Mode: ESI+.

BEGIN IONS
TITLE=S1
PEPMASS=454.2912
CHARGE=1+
315.281 2
314.271 22
313.273 100 C19H37O3+ loss of C2H8NO4P
283.281 3
282.277 15 C18H36NO+ loss of C3H9O6P
173.022 2
155.008 5
109.102 4
98.986 2
95.086 4
END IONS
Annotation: Lipid: LPE 16:0 (C21H44NO7P, [M+H]+). RT = 5.8 min

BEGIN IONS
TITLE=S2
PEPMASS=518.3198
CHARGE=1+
461.250 8
460.251 20
459.249 100 C21H41NaO7P+ loss of C3H9N
459.111 4
441.335 11
423.321 15 C22H48O5P+ loss of C2H2NNaO2
423.279 4
383.320 4
366.327 4
365.317 12 C20H46O3P+ loss of C4H4NNaO4
314.278 6
314.254 4
313.273 32 C19H37O3+
273.207 4
258.114 3
213.163 3
184.074 16
176.978 3
161.137 4
147.117 5
146.981 20 C2H5NaO4P+
104.107 33 C5H14NO+
END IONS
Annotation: Lipid LPC 16:0 (C24H50NO7P, [M+Na]+); chains and positions are not fixed. Estimated probability 0.91. RT = 5.9 min

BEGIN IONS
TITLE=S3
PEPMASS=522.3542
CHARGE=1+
444.343 3
443.338 10
426.342 5
425.336 11 C22H50O5P+ loss of C4H3NO2
423.321 4 C22H48O5P+ loss of C4H5NO2
405.311 2
339.283 3
185.078 4
184.071 100 C9H12O4+•
148.005 4
124.999 3
END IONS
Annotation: The ion is C26H53NO7P+. Likely class: Glycerophospholipids. Estimated probability 1.00. RT = 6.0 min

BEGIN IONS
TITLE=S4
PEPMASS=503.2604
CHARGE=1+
503.265 10
379.217 7
328.232 21
328.194 6
327.229 100
327.173 11
274.995 7
262.116 6
254.197 6
222.067 6
217.036 13
208.042 7
203.150 5
201.163 9 C15H21+
200.022 11
199.145 6
199.023 66 C8H7O6+
189.165 6
181.009 11
159.112 6
151.111 5 C10H15O+
95.083 8
END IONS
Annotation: The ion is C26H40NaO8+. Estimated probability 0.98. RT = 6.2 min

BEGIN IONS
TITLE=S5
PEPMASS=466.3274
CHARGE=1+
449.294 2
448.312 3
392.283 5
313.334 3
312.325 20 C20H42NO+ loss of C3H7O5P
295.322 31
294.313 100 C20H40N+ loss of C3H9O6P
294.237 4
269.228 3
215.172 4
201.169 2
198.056 3
189.164 2
185.010 3
161.130 2
159.113 4
155.008 7
147.115 2
135.115 3
133.104 3
111.112 3
98.985 3
END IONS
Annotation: C23H49NO6P+; most likely C23H48NO6P as [M+H]+. No structure assigned. Likely class: Glycerophospholipids. Estimated probability 0.96. RT = 6.5 min.
Candidates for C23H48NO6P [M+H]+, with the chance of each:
CCCCCCCCC=CCCCCCCCCNCCOP(=O)(O)OCC(O)CO (in silico): 9%
none of these: 91%

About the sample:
Source given for the study: animalia
Instrument: maXis
Preparation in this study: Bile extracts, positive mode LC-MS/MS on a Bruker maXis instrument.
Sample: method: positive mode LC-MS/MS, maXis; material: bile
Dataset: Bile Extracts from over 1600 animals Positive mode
